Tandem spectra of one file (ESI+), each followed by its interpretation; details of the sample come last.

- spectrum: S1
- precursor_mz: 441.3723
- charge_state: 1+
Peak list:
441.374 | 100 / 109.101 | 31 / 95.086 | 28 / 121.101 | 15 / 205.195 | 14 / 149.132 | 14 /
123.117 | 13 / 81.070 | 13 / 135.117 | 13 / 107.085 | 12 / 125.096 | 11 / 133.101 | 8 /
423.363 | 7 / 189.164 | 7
Likely formula C30H48O2 ([M+H]+, ion C30H49O2+). (p = 0.82). Retention time: 525 s.
Fragment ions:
  m/z 81.070 C6H9+
  m/z 95.086 C7H11+
  m/z 107.085 C8H11+
  m/z 109.101 C8H13+
  m/z 123.117 C9H15+
  m/z 125.096 C8H13O+
  m/z 149.132 C11H17+
  m/z 189.164 C14H21+
  m/z 205.195 C15H25+
  m/z 423.363 C30H47O+ (loss of H2O)
  m/z 441.374 C30H49O2+ (precursor)
Candidates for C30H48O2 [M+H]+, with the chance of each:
  allobetulone, CC1(C)CCC23CCC4(C)C(CCC5C6(C)CCC(=O)C(C)(C)C6CCC54C)C2C1OC3 0.08
  Canophyllal, CC1C(=O)CCC2C1(C)CCC1C2(C)CCC2(C)C3CC(C)(C)CCC3(C=O)CCC12C 0.06
  not listed 0.86

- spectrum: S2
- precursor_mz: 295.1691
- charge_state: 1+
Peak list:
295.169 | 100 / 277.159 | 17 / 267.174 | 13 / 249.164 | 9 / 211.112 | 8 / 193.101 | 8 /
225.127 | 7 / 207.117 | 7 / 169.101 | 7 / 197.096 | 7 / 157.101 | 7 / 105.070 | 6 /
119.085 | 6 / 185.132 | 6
Composition C20H23O2+; not identified further. Likely class: Prenol lipids. (p = 1.00). Retention time: 498 s.
Fragment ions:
  m/z 105.070 C8H9+
  m/z 119.085 C9H11+
  m/z 157.101 C12H13+
  m/z 169.101 C13H13+
  m/z 185.132 C14H17+
  m/z 193.101 C15H13+
  m/z 197.096 C14H13O+ (loss of C6H10O)
  m/z 207.117 C16H15+ (loss of C4H8O2)
  m/z 211.112 C15H15O+ (loss of C5H8O)
  m/z 225.127 C16H17O+ (loss of C4H6O)
  m/z 249.164 C19H21+ (loss of CH2O2)
  m/z 267.174 C19H23O+ (loss of CO)
  m/z 277.159 C20H21O+ (loss of H2O)
  m/z 295.169 C20H23O2+ (precursor)

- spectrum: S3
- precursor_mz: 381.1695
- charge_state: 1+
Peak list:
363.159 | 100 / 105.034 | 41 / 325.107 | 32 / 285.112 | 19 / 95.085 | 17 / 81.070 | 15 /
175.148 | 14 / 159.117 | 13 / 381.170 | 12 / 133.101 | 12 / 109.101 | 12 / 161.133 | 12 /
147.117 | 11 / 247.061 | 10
Composition C23H25O5+; not identified further. Likely class: Benzene and substituted derivatives. (p = 0.97). Retention time: 444 s.
Fragment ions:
  m/z 81.070 C6H9+
  m/z 95.085 C7H11+
  m/z 105.034 C7H5O+
  m/z 109.101 C8H13+
  m/z 161.133 C12H17+
  m/z 175.148 C13H19+
  m/z 247.061 C13H11O5+
  m/z 285.112 C17H17O4+ (loss of C6H8O)
  m/z 325.107 C19H17O5+ (loss of C4H8)
  m/z 363.159 C23H23O4+ (loss of H2O)
  m/z 381.170 C23H25O5+ (precursor)

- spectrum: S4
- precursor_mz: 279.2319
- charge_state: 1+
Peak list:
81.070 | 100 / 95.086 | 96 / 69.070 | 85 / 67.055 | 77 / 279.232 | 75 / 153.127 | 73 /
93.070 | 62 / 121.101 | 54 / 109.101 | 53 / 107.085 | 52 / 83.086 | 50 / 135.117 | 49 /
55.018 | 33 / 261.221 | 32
Composition C18H31O2+; not identified further. Likely class: Fatty Acyls. (p = 1.00). Retention time: 474 s.
Fragment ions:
  m/z 55.018 C3H3O+
  m/z 67.055 C5H7+
  m/z 69.070 C5H9+
  m/z 81.070 C6H9+
  m/z 83.086 C6H11+
  m/z 93.070 C7H9+
  m/z 95.086 C7H11+
  m/z 107.085 C8H11+
  m/z 109.101 C8H13+
  m/z 153.127 C10H17O+
  m/z 261.221 C18H29O+ (loss of H2O)
  m/z 279.232 C18H31O2+ (precursor)

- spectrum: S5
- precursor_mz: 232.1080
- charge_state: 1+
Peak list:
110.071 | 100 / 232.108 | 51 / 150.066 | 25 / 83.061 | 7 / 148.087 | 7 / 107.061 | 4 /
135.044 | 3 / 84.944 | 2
Composition C12H14N3O2+; not identified further. (p = 0.99). Retention time: 678 s.
Fragment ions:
  m/z 83.061 C4H7N2+
  m/z 110.071 C5H8N3+
  m/z 148.087 C8H10N3+ (loss of C4H4O2)
  m/z 150.066 C7H8N3O+ (loss of C5H6O)
  m/z 232.108 C12H14N3O2+ (precursor)

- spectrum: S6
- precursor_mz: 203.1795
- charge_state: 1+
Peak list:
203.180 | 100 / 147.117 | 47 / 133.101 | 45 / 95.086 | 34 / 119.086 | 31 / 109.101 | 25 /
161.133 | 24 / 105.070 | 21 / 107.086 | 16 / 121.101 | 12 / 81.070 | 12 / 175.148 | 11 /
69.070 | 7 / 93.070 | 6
Composition C15H23+; not identified further. (p = 1.00). Retention time: 509 s.
Fragment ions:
  m/z 69.070 C5H9+
  m/z 81.070 C6H9+
  m/z 93.070 C7H9+
  m/z 95.086 C7H11+
  m/z 105.070 C8H9+ (loss of C7H14)
  m/z 107.086 C8H11+ (loss of C7H12)
  m/z 109.101 C8H13+ (loss of C7H10)
  m/z 119.086 C9H11+ (loss of C6H12)
  m/z 161.133 C12H17+ (loss of C3H6)
  m/z 175.148 C13H19+ (loss of C2H4)
  m/z 203.180 C15H23+ (precursor)

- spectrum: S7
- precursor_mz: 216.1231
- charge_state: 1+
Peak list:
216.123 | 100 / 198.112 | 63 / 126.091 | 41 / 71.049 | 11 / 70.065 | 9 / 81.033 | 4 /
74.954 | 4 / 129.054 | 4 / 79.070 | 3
Composition C10H18NO4+; not identified further. (p = 1.00). Retention time: 620 s.
Fragment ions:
  m/z 70.065 C4H8N+
  m/z 71.049 C4H7O+
  m/z 81.033 C5H5O+
  m/z 126.091 C7H12NO+ (loss of C3H6O3)
  m/z 129.054 C6H9O3+ (loss of C4H9NO)
  m/z 198.112 C10H16NO3+ (loss of H2O)
  m/z 216.123 C10H18NO4+ (precursor)

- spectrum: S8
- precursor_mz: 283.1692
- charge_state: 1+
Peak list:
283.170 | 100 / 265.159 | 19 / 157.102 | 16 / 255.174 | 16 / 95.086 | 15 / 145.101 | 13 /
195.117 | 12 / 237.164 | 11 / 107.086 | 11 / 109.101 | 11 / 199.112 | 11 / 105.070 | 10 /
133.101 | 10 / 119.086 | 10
Composition C19H23O2+; not identified further. (p = 1.00). Retention time: 517 s.
Fragment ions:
  m/z 95.086 C7H11+
  m/z 105.070 C8H9+
  m/z 107.086 C8H11+
  m/z 109.101 C8H13+
  m/z 119.086 C9H11+
  m/z 157.102 C12H13+
  m/z 195.117 C15H15+ (loss of C4H8O2)
  m/z 199.112 C14H15O+ (loss of C5H8O)
  m/z 237.164 C18H21+ (loss of CH2O2)
  m/z 255.174 C18H23O+ (loss of CO)
  m/z 265.159 C19H21O+ (loss of H2O)
  m/z 283.170 C19H23O2+ (precursor)

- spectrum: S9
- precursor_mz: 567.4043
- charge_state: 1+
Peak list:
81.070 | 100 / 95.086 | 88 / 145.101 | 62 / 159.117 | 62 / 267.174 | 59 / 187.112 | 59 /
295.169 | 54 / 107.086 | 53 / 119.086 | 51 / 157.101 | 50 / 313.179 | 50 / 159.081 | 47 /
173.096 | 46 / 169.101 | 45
Composition C36H55O5+; not identified further. (p = 0.93). Retention time: 505 s.
Fragment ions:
  m/z 81.070 C6H9+
  m/z 95.086 C7H11+
  m/z 107.086 C8H11+
  m/z 119.086 C9H11+
  m/z 157.101 C12H13+
  m/z 159.081 C11H11O+
  m/z 169.101 C13H13+
  m/z 173.096 C12H13O+
  m/z 187.112 C13H15O+
  m/z 267.174 C19H23O+
  m/z 295.169 C20H23O2+
  m/z 313.179 C20H25O3+

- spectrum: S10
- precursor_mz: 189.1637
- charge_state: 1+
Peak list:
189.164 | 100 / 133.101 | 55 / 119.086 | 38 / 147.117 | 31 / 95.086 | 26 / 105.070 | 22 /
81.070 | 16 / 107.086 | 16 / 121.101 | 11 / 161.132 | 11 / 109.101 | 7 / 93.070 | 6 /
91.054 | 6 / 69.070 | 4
Composition C14H21+; not identified further. (p = 1.00). Retention time: 490 s.
Fragment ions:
  m/z 69.070 C5H9+
  m/z 81.070 C6H9+
  m/z 91.054 C7H7+ (loss of C7H14)
  m/z 93.070 C7H9+ (loss of C7H12)
  m/z 95.086 C7H11+ (loss of C7H10)
  m/z 105.070 C8H9+ (loss of C6H12)
  m/z 107.086 C8H11+ (loss of C6H10)
  m/z 109.101 C8H13+ (loss of C6H8)
  m/z 119.086 C9H11+ (loss of C5H10)
  m/z 161.132 C12H17+ (loss of C2H4)
  m/z 189.164 C14H21+ (precursor)

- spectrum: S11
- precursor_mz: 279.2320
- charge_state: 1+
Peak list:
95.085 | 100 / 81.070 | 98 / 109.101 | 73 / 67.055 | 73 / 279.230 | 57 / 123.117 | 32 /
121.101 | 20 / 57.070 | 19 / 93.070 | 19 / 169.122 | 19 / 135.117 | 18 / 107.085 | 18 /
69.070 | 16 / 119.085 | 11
Composition C18H31O2+; not identified further. Likely class: Fatty Acyls. (p = 1.00). Retention time: 410 s.
Fragment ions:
  m/z 57.070 C4H9+
  m/z 67.055 C5H7+
  m/z 69.070 C5H9+
  m/z 81.070 C6H9+
  m/z 93.070 C7H9+
  m/z 95.085 C7H11+
  m/z 107.085 C8H11+
  m/z 109.101 C8H13+
  m/z 119.085 C9H11+
  m/z 123.117 C9H15+
  m/z 169.122 C10H17O2+
  m/z 279.230 C18H31O2+ (precursor)

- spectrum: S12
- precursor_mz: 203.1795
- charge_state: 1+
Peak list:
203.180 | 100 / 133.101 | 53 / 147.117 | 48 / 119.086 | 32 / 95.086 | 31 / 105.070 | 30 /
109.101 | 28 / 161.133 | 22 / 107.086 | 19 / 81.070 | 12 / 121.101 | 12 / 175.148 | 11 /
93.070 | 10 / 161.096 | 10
Composition C15H23+; not identified further. (p = 1.00). Retention time: 484 s.
Fragment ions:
  m/z 81.070 C6H9+
  m/z 93.070 C7H9+
  m/z 95.086 C7H11+
  m/z 105.070 C8H9+ (loss of C7H14)
  m/z 107.086 C8H11+ (loss of C7H12)
  m/z 109.101 C8H13+ (loss of C7H10)
  m/z 119.086 C9H11+ (loss of C6H12)
  m/z 161.133 C12H17+ (loss of C3H6)
  m/z 175.148 C13H19+ (loss of C2H4)
  m/z 203.180 C15H23+ (precursor)

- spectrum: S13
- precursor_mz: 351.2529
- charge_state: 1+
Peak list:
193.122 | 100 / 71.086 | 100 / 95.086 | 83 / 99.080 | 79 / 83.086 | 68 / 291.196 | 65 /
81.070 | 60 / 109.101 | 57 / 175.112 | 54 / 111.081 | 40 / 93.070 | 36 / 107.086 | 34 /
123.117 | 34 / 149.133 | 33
Likely formula C21H34O4 ([M+H]+, ion C21H35O4+). (p = 0.75). Retention time: 504 s.
Fragment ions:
  m/z 71.086 C5H11+
  m/z 81.070 C6H9+
  m/z 83.086 C6H11+
  m/z 93.070 C7H9+
  m/z 95.086 C7H11+
  m/z 99.080 C6H11O+
  m/z 107.086 C8H11+
  m/z 109.101 C8H13+
  m/z 111.081 C7H11O+
  m/z 123.117 C9H15+
  m/z 149.133 C11H17+
  m/z 175.112 C12H15O+
  m/z 193.122 C12H17O2+
  m/z 291.196 C18H27O3+ (loss of C3H8O)

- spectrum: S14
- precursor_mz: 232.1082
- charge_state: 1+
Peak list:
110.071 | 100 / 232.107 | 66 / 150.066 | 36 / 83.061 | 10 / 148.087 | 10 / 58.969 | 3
Composition C12H14N3O2+; not identified further. (p = 0.99). Retention time: 706 s.
Fragment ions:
  m/z 83.061 C4H7N2+
  m/z 110.071 C5H8N3+
  m/z 148.087 C8H10N3+ (loss of C4H4O2)
  m/z 150.066 C7H8N3O+ (loss of C5H6O)
  m/z 232.107 C12H14N3O2+ (precursor)

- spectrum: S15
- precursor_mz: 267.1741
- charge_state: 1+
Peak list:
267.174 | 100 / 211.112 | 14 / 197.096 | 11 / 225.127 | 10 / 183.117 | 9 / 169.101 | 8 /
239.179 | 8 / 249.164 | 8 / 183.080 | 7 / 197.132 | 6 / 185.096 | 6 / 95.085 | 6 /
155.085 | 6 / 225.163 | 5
Composition C19H23O+; not identified further. (p = 1.00). Retention time: 529 s.
Fragment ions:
  m/z 95.085 C7H11+
  m/z 155.085 C12H11+
  m/z 169.101 C13H13+ (loss of C6H10O)
  m/z 183.080 C13H11O+ (loss of C6H12)
  m/z 183.117 C14H15+ (loss of C5H8O)
  m/z 185.096 C13H13O+ (loss of C6H10)
  m/z 197.096 C14H13O+ (loss of C5H10)
  m/z 197.132 C15H17+ (loss of C4H6O)
  m/z 211.112 C15H15O+ (loss of C4H8)
  m/z 225.127 C16H17O+ (loss of C3H6)
  m/z 225.163 C17H21+ (loss of C2H2O)
  m/z 239.179 C18H23+ (loss of CO)
  m/z 249.164 C19H21+ (loss of H2O)
  m/z 267.174 C19H23O+ (precursor)

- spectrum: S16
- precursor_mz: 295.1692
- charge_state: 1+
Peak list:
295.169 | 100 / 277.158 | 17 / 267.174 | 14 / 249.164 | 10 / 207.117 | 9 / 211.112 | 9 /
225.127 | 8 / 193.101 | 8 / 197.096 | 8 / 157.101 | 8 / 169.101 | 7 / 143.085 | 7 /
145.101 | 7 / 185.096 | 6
Composition C20H23O2+; not identified further. (p = 1.00). Retention time: 529 s.
Fragment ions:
  m/z 143.085 C11H11+
  m/z 157.101 C12H13+
  m/z 169.101 C13H13+
  m/z 185.096 C13H13O+
  m/z 193.101 C15H13+
  m/z 197.096 C14H13O+ (loss of C6H10O)
  m/z 207.117 C16H15+ (loss of C4H8O2)
  m/z 211.112 C15H15O+ (loss of C5H8O)
  m/z 225.127 C16H17O+ (loss of C4H6O)
  m/z 249.164 C19H21+ (loss of CH2O2)
  m/z 267.174 C19H23O+ (loss of CO)
  m/z 277.158 C20H21O+ (loss of H2O)
  m/z 295.169 C20H23O2+ (precursor)

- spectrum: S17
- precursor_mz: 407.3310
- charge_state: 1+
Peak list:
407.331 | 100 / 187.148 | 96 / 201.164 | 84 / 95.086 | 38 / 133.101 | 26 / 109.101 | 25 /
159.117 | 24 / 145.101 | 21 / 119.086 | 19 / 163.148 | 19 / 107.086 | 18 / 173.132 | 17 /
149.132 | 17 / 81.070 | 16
Composition C29H43O+; not identified further. Likely class: Prenol lipids. (p = 0.95). Retention time: 419 s.
Fragment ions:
  m/z 81.070 C6H9+
  m/z 95.086 C7H11+
  m/z 107.086 C8H11+
  m/z 109.101 C8H13+
  m/z 119.086 C9H11+
  m/z 149.132 C11H17+
  m/z 163.148 C12H19+
  m/z 173.132 C13H17+
  m/z 187.148 C14H19+
  m/z 201.164 C15H21+
  m/z 407.331 C29H43O+ (precursor)

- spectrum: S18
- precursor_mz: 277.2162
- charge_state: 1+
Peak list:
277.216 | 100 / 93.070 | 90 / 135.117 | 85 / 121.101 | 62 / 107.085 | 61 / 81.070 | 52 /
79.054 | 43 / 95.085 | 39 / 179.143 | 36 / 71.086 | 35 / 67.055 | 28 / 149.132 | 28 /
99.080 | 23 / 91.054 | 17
Composition C18H29O2+; not identified further. Possibly formed in the source. (p = 1.00). Retention time: 451 s.
Fragment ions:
  m/z 67.055 C5H7+
  m/z 71.086 C5H11+
  m/z 79.054 C6H7+
  m/z 81.070 C6H9+
  m/z 91.054 C7H7+
  m/z 93.070 C7H9+
  m/z 95.085 C7H11+
  m/z 99.080 C6H11O+
  m/z 107.085 C8H11+
  m/z 149.132 C11H17+
  m/z 179.143 C12H19O+ (loss of C6H10O)
  m/z 277.216 C18H29O2+ (precursor)

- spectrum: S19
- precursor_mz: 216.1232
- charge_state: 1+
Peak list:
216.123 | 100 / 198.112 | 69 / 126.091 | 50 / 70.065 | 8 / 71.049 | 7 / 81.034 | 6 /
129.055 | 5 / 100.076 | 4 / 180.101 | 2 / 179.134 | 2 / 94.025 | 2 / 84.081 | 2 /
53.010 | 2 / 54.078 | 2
Composition C10H18NO4+; not identified further. (p = 1.00). Retention time: 598 s.
Fragment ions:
  m/z 70.065 C4H8N+
  m/z 71.049 C4H7O+
  m/z 81.034 C5H5O+
  m/z 100.076 C5H10NO+
  m/z 126.091 C7H12NO+ (loss of C3H6O3)
  m/z 129.055 C6H9O3+ (loss of C4H9NO)
  m/z 198.112 C10H16NO3+ (loss of H2O)
  m/z 216.123 C10H18NO4+ (precursor)

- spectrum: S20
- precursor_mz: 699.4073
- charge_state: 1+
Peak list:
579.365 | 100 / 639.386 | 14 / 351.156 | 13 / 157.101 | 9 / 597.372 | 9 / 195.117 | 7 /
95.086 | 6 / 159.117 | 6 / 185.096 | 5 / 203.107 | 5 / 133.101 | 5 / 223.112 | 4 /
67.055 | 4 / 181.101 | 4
Likely formula C38H60O10 ([M+Na]+, ion C38H60NaO10+). Likely class: Prenol lipids. (p = 0.96). Retention time: 474 s.
Fragment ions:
  m/z 67.055 C5H7+
  m/z 95.086 C7H11+
  m/z 157.101 C12H13+
  m/z 185.096 C13H13O+
  m/z 195.117 C15H15+
  m/z 203.107 C13H15O2+
  m/z 223.112 C16H15O+
  m/z 351.156 C20H24NaO4+
  m/z 579.365 C34H52NaO6+
  m/z 639.386 C36H56NaO8+ (loss of C2H4O2)

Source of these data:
Source given for the study: environmental samples
Instrument: Q Exactive
Study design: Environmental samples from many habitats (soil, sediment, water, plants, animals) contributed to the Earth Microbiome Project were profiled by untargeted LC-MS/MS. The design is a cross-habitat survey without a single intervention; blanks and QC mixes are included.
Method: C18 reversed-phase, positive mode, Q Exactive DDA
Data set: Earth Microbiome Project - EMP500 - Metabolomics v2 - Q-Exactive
